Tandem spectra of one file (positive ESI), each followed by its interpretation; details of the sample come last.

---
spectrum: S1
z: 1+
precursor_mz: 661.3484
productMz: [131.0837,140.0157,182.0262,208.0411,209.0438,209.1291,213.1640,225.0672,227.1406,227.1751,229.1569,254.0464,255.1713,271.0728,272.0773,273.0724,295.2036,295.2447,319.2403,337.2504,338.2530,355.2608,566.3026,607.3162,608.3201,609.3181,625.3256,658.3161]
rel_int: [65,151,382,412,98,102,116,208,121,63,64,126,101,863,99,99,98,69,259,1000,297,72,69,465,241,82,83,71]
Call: C35H53N2O8S+; most likely C35H52N2O8S as [M+H]+. No structure assigned. Likely class: Steroids and steroid derivatives. Confidence 0.92. Elutes at 401 s.
Fragment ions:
625.3256: C35H49N2O6S+ (loss of 2 H2O)
608.3201: C32H50NO8S+ (loss of C3H3N)
355.2608: C24H35O2+
295.2447: C19H35S+
271.0728: C11H15N2O4S+
254.0464: C11H12NO4S+
229.1569: C16H21O+
227.1751: C12H23N2O2+
213.1640: C16H21+
209.1291: C11H17N2O2+
208.0411: C10H10NO2S+
182.0262: C8H8NO2S+
140.0157: C6H6NOS+
Chance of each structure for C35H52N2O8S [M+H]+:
CC(=O)Nc1ccc(O)c(SCC(NC(=O)CCC(C)C2CCC3C4C(O)CC5CC(O)CCC5(C)C4CC(O)C23C)C(=O)O)c1 (in silico) 22%
not listed 78%

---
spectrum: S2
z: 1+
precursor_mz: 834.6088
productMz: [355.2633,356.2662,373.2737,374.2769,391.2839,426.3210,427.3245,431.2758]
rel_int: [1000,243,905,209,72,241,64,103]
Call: The ion is C48H84NO10+. Likely class: Steroids and steroid derivatives. Confidence 0.97. Elutes at 427 s.
Fragment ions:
431.2758: C26H39O5+
426.3210: C24H44NO5+
391.2839: C24H39O4+
373.2737: C24H37O3+
355.2633: C24H35O2+

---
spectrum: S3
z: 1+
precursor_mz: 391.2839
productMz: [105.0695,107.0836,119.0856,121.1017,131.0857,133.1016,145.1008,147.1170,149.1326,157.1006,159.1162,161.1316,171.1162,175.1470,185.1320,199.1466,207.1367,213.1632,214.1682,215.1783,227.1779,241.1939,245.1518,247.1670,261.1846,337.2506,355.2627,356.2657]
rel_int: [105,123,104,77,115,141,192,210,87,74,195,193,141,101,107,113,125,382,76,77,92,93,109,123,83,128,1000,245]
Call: [M+H-H2O]+, C24H40O5, CC(CCC(=O)O)C1CCC2C3C(O)CC4CC(O)CCC4(C)C3CC(O)C12C, cholic acid [level 2] Could also be Cygnocholic acid (CC(CCC(=O)O)C1CC(O)C2C3C(O)CC4CC(O)CCC4(C)C3CCC12C). Class: Steroids and steroid derivatives. Elutes at 428 s.
Fragment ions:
355.2627: C24H35O2+ (loss of 2 H2O)
337.2506: C24H33O+ (loss of 3 H2O)
261.1846: C17H25O2+
245.1518: C16H21O2+
241.1939: C18H25+
227.1779: C17H23+
215.1783: C16H23+
213.1632: C16H21+
207.1367: C13H19O2+
199.1466: C15H19+
185.1320: C14H17+
175.1470: C13H19+
171.1162: C13H15+
161.1316: C12H17+
159.1162: C12H15+
157.1006: C12H13+
149.1326: C11H17+
147.1170: C11H15+
145.1008: C11H13+
133.1016: C10H13+
131.0857: C10H11+
121.1017: C9H13+
119.0856: C9H11+
105.0695: C8H9+

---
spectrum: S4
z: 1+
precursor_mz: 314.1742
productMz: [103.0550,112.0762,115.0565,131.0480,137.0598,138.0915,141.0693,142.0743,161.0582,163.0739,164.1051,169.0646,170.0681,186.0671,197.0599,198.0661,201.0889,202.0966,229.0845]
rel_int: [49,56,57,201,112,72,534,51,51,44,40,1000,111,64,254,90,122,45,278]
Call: The ion is C19H24NO3+. Likely class: Phenols. Confidence 1.00. Elutes at 432 s.
Fragment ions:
229.0845: C14H13O3+ (loss of C5H11N)
197.0599: C13H9O2+
169.0646: C12H9O+
141.0693: C11H9+
138.0915: C8H12NO+
137.0598: C8H9O2+
131.0480: C9H7O+
112.0762: C6H10NO+

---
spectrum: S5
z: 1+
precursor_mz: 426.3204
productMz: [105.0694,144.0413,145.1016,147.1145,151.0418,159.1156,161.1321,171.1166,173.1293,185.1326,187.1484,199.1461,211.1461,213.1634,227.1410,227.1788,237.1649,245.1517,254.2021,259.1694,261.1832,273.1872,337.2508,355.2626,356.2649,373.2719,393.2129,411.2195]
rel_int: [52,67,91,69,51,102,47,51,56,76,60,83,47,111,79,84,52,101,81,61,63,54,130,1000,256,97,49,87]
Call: Tentative: cholic acid (C24H40O5, [M+NH4]+), CC(CCC(=O)O)C1CCC2C3C(O)CC4CC(O)CCC4(C)C3CC(O)C12C, or a close isomer. Class: Steroids and steroid derivatives. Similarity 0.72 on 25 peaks. Elutes at 434 s.
Fragment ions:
373.2719: C24H37O3+ (loss of 2 H2O + NH3)
355.2626: C24H35O2+ (loss of H9NO3)
337.2508: C24H33O+ (loss of H11NO4)
227.1788: C17H23+
213.1634: C16H21+
187.1484: C14H19+
185.1326: C14H17+
161.1321: C12H17+
159.1156: C12H15+
145.1016: C11H13+
105.0694: C8H9+

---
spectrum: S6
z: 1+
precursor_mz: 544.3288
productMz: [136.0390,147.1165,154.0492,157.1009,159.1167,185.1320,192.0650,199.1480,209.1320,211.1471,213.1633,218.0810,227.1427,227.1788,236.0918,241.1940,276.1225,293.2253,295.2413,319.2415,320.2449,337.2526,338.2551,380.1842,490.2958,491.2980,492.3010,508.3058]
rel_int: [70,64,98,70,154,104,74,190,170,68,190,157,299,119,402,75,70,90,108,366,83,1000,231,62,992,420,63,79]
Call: The ion is C31H46NO7+. Likely class: Steroids and steroid derivatives. Confidence 0.99. Elutes at 449 s.
Fragment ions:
508.3058: C31H42NO5+ (loss of 2 H2O)
490.2958: C31H40NO4+ (loss of 3 H2O)
337.2526: C24H33O+
319.2415: C24H31+
295.2413: C22H31+
293.2253: C22H29+
276.1225: C15H18NO4+
241.1940: C18H25+
236.0918: C12H14NO4+
227.1788: C17H23+
227.1427: C16H19O+
218.0810: C12H12NO3+
213.1633: C16H21+
211.1471: C16H19+
209.1320: C16H17+
199.1480: C15H19+
192.0650: C10H10NO3+
185.1320: C14H17+
159.1167: C12H15+
157.1009: C12H13+
154.0492: C7H8NO3+
147.1165: C11H15+
136.0390: C7H6NO2+

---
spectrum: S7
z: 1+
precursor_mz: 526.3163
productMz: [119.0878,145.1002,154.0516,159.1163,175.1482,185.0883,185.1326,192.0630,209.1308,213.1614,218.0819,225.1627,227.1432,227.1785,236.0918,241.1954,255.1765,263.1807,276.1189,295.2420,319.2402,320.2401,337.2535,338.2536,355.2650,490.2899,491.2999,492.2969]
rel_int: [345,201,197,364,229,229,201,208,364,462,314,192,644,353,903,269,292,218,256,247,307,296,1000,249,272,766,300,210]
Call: The ion is C31H44NO6+. Another ion of the same compound would help confirm this. Confidence 0.95. Elutes at 450 s.
Fragment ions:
491.2999: C31H41NO4+•
338.2536: C16H36NO6+
337.2535: C24H33O+
319.2402: C24H31+
295.2420: C22H31+
241.1954: C18H25+
236.0918: C12H14NO4+
227.1785: C17H23+
227.1432: C16H19O+
225.1627: C17H21+
218.0819: C12H12NO3+
209.1308: C16H17+
185.1326: C14H17+
175.1482: C13H19+
159.1163: C12H15+
145.1002: C11H13+

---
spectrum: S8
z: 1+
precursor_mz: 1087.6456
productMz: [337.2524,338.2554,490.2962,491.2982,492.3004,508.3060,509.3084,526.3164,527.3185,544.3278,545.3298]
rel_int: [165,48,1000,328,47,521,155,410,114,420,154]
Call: The ion is C62H91N2O14+. Likely class: Steroids and steroid derivatives. Confidence 0.92. Elutes at 450 s.
Fragment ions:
508.3060: C31H42NO5+
337.2524: C24H33O+

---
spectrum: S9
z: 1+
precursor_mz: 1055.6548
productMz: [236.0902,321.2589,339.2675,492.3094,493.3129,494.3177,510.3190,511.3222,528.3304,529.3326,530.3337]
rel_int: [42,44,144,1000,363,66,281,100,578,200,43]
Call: The ion is C62H91N2O12+. Confidence 0.92. Elutes at 465 s.
Fragment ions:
510.3190: C31H44NO5+
492.3094: C31H42NO4+
339.2675: C24H35O+
236.0902: C12H14NO4+

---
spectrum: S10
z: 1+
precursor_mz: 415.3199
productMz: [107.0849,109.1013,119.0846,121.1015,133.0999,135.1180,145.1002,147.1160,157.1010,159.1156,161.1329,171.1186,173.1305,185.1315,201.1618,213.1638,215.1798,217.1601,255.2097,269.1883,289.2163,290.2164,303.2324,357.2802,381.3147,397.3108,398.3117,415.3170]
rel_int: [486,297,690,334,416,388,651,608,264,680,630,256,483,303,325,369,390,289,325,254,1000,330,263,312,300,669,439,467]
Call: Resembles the [M+H-2H2O]+ spectrum of Latimerol (CC(CCCC(CO)CO)C1CCC2C3C(O)CC4CC(O)CCC4(C)C3CC(O)C12C, m/z 417.3363); the precursor differs by -H2. That gives C27H43O3+. The formula is firmer than the structure. Elutes at 473 s.
Fragment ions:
415.3170: C27H43O3+ precursor
397.3108: C27H41O2+ (loss of H2O)
303.2324: C20H31O2+
289.2163: C19H29O2+
255.2097: C19H27+
215.1798: C16H23+
213.1638: C16H21+
185.1315: C14H17+
161.1329: C12H17+
159.1156: C12H15+
157.1010: C12H13+
147.1160: C11H15+
145.1002: C11H13+
133.0999: C10H13+
121.1015: C9H13+
119.0846: C9H11+
109.1013: C8H13+
107.0849: C8H11+

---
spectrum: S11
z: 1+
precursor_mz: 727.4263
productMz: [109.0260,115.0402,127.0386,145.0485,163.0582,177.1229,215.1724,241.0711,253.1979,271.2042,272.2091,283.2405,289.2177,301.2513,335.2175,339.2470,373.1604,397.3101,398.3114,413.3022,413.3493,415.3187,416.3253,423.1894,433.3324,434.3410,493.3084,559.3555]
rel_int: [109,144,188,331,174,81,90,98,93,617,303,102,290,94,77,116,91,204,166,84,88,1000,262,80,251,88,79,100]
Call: The ion is C38H63O13+. Likely class: Steroids and steroid derivatives. Confidence 0.93. Elutes at 473 s.
Fragment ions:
433.3324: C27H45O4+
416.3253: C27H44O3+•
415.3187: C27H43O3+
413.3022: C27H41O3+
397.3101: C27H41O2+
301.2513: C21H33O+
283.2405: C21H31+
271.2042: C19H27O+
241.0711: C11H13O6+
145.0485: C6H9O4+
127.0386: C6H7O3+

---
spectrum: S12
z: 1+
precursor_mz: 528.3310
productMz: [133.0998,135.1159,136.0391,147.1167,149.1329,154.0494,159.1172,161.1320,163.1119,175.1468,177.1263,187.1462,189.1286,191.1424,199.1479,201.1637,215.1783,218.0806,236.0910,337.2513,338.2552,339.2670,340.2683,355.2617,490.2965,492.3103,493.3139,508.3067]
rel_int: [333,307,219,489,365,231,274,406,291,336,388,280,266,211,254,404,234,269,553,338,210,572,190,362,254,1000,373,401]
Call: C31H46NO6+; most likely C31H45NO6 as [M+H]+. No structure assigned. Likely class: Steroids and steroid derivatives. Confidence 0.93. Elutes at 475 s.
Fragment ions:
492.3103: C31H42NO4+ (loss of 2 H2O)
355.2617: C24H35O2+
339.2670: C24H35O+
337.2513: C24H33O+
236.0910: C12H14NO4+
218.0806: C12H12NO3+
215.1783: C16H23+
201.1637: C15H21+
199.1479: C15H19+
191.1424: C13H19O+
177.1263: C12H17O+
175.1468: C13H19+
163.1119: C11H15O+
161.1320: C12H17+
159.1172: C12H15+
154.0494: C7H8NO3+
149.1329: C11H17+
147.1167: C11H15+
136.0391: C7H6NO2+
135.1159: C10H15+
Chance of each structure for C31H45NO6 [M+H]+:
CC(CCC(=O)Nc1ccc(O)c(C(=O)O)c1)C1CCC2C3CCC4CC(O)CCC4(C)C3CC(O)C12C (in silico) 18%
CC(CCC(=O)Nc1ccc(O)c(C(=O)O)c1)C1CCC2C3C(O)CC4CC(O)CCC4(C)C3CCC12C 6%
not listed 76%

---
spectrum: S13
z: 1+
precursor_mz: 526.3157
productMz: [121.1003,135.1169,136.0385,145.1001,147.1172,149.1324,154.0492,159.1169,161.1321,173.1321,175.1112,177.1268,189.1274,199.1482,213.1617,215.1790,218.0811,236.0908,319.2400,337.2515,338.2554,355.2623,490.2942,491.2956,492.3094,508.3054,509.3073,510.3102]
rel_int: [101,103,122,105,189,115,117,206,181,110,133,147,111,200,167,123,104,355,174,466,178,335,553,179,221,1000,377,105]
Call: Ion formula probably C31H44NO6+. Likely class: Steroids and steroid derivatives. Confidence 0.68. Elutes at 484 s.
Fragment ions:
508.3054: C31H42NO5+ (loss of H2O)
490.2942: C31H40NO4+ (loss of 2 H2O)
355.2623: C24H35O2+
337.2515: C24H33O+
319.2400: C24H31+
236.0908: C12H14NO4+
218.0811: C12H12NO3+
215.1790: C16H23+
199.1482: C15H19+
189.1274: C13H17O+
177.1268: C12H17O+
175.1112: C12H15O+
173.1321: C13H17+
161.1321: C12H17+
159.1169: C12H15+
154.0492: C7H8NO3+
149.1324: C11H17+
147.1172: C11H15+
145.1001: C11H13+
136.0385: C7H6NO2+
135.1169: C10H15+
121.1003: C9H13+

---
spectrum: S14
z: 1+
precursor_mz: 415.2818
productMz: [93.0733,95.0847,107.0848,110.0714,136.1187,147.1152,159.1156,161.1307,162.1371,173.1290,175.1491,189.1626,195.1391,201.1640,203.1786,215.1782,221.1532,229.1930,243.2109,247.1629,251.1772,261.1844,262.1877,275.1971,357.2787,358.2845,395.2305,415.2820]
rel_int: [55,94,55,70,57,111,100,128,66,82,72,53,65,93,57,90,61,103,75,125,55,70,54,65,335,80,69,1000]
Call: The ion is C24H40NaO4+. Likely class: Steroids and steroid derivatives. Confidence 0.99. Elutes at 499 s.
Fragment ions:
415.2820: C24H40NaO4+ precursor
357.2787: C24H37O2+ (loss of H3NaO2)
275.1971: C16H28NaO2+
261.1844: C17H25O2+
243.2109: C18H27+
221.1532: C14H21O2+
215.1782: C16H23+
203.1786: C15H23+
201.1640: C15H21+
189.1626: C14H21+
159.1156: C12H15+
107.0848: C8H11+
95.0847: C7H11+

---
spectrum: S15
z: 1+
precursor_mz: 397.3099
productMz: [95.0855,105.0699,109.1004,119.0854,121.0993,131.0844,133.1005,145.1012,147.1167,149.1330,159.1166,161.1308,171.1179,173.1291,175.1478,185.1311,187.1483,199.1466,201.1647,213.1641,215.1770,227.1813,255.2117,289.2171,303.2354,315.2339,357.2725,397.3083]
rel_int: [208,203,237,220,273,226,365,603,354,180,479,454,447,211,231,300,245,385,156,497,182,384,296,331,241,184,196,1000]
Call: The ion is C27H41O2+. Likely class: Steroids and steroid derivatives. Confidence 0.99. Elutes at 510 s.
Fragment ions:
397.3083: C27H41O2+ precursor
289.2171: C19H29O2+
213.1641: C16H21+
199.1466: C15H19+
187.1483: C14H19+
185.1311: C14H17+
175.1478: C13H19+
159.1166: C12H15+
149.1330: C11H17+
147.1167: C11H15+
145.1012: C11H13+
133.1005: C10H13+
131.0844: C10H11+
119.0854: C9H11+
109.1004: C8H13+
105.0699: C8H9+
95.0855: C7H11+

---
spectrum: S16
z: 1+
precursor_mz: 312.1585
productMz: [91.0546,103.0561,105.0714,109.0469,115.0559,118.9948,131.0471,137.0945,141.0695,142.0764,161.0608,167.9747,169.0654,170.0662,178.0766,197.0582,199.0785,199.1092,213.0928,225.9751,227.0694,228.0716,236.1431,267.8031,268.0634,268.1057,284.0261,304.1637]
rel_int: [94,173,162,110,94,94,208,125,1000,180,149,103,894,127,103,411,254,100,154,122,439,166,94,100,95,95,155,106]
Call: The ion is C19H22NO3+. Confidence 0.99. Elutes at 519 s.
Fragment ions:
236.1431: C17H18N+ (loss of C2H4O3)
227.0694: C14H11O3+ (loss of C5H11N)
197.0582: C13H9O2+
178.0766: C14H10+•
169.0654: C12H9O+
142.0764: C11H10+•
141.0695: C11H9+
91.0546: C7H7+

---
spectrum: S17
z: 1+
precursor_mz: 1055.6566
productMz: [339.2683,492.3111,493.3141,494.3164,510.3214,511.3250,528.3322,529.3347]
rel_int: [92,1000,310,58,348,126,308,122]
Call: The ion is C62H91N2O12+. Confidence 0.92. Elutes at 524 s.
Fragment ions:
510.3214: C31H44NO5+
492.3111: C31H42NO4+
339.2683: C24H35O+

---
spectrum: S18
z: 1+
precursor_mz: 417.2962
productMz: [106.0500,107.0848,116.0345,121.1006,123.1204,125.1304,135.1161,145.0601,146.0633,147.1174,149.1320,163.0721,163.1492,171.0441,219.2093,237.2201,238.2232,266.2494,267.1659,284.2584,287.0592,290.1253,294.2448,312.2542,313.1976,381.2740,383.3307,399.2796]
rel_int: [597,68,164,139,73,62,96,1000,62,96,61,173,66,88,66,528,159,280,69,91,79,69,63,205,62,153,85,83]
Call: C21H41N2O6+; most likely C21H40N2O6 as [M+H]+. No structure assigned. Likely class: Carboxylic acids and derivatives. Confidence 0.94. Elutes at 527 s.
Fragment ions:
381.2740: C21H37N2O4+ (loss of 2 H2O)
312.2542: C18H34NO3+
284.2584: C17H34NO2+
237.2201: C16H29O+
219.2093: C16H27+
171.0441: C11H7O2+
149.1320: C11H17+
147.1174: C11H15+
145.0601: C5H9N2O3+
135.1161: C10H15+
121.1006: C9H13+
116.0345: C4H6NO3+
107.0848: C8H11+
106.0500: C3H8NO3+
Chance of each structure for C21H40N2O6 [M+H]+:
CCCCCCCCCCCCCC(O)CC(=O)NCC(=O)NC(CO)C(=O)O (in silico) 18%
CC(C)CCCCCCCCCCC(O)CC(=O)NCC(=O)NC(CO)C(=O)O (in silico) 4%
not listed 78%

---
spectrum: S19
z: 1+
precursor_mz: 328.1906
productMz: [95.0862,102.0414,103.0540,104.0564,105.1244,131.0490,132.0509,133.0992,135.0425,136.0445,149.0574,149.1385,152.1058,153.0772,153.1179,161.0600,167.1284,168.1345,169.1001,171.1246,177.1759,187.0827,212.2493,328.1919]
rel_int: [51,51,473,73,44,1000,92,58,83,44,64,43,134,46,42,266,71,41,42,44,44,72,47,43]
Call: The ion is C20H26NO3+. Likely class: Benzodioxoles. Confidence 1.00. Elutes at 535 s.
Fragment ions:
328.1919: C20H26NO3+ precursor
169.1001: C13H13+
161.0600: C10H9O2+
152.1058: C9H14NO+
131.0490: C9H7O+
103.0540: C8H7+
95.0862: C7H11+

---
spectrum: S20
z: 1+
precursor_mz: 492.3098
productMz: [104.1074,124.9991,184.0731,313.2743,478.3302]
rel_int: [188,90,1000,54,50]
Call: lysophosphatidylcholine; LPC 16:2; C24H46NO7P; [M+H]+. Elutes at 548 s.
Fragment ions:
313.2743: C19H37O3+
184.0731: C5H15NO4P+
124.9991: C2H6O4P+
104.1074: C5H14NO+

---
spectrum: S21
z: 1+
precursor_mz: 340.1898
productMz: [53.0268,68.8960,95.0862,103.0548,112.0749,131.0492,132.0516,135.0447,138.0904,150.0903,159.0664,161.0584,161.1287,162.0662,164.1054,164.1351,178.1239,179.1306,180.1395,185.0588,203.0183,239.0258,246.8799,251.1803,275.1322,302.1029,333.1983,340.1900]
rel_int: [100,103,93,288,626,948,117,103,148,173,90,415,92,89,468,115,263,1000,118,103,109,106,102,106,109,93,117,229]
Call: The ion is C21H26NO3+. Likely class: Benzodioxoles. Confidence 0.98. Elutes at 555 s.
Fragment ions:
340.1900: C21H26NO3+ precursor
185.0588: C12H9O2+
179.1306: C11H17NO+•
161.0584: C10H9O2+
150.0903: C9H12NO+
138.0904: C8H12NO+
135.0447: C8H7O2+
131.0492: C9H7O+
112.0749: C6H10NO+
103.0548: C8H7+
95.0862: C7H11+

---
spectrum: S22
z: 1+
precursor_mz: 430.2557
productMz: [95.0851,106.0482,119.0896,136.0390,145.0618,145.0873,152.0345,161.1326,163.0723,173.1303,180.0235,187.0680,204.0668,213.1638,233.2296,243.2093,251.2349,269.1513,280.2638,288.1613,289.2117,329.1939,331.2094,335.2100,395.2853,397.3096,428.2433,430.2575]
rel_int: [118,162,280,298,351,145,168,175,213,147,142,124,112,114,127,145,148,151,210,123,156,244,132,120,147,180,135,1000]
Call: C23H37NNaO5+; most likely C23H37NO5 as [M+Na]+. No structure assigned. Likely class: Benzene and substituted derivatives. Another ion of the same compound would help confirm this. Confidence 0.93. Elutes at 556 s.
Fragment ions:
430.2575: C23H37NNaO5+ precursor
335.2100: C19H29NO4+•
331.2094: C18H30NNaO3+•
329.1939: C18H28NNaO3+•
289.2117: C17H30NaO2+
280.2638: C18H34NO+
269.1513: C16H22NaO2+
243.2093: C18H27+
213.1638: C16H21+
163.0723: C8H12NaO2+
161.1326: C12H17+
152.0345: C7H6NO3+
145.0873: C10H11N+•
145.0618: C8H10NaO+
136.0390: C7H6NO2+
95.0851: C7H11+

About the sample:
Listed for the study as a whole: Homo sapiens, Rattus norvegicus
MS platform: maXis
Preparation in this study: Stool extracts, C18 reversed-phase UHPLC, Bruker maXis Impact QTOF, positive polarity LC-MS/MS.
Material: stool
Method: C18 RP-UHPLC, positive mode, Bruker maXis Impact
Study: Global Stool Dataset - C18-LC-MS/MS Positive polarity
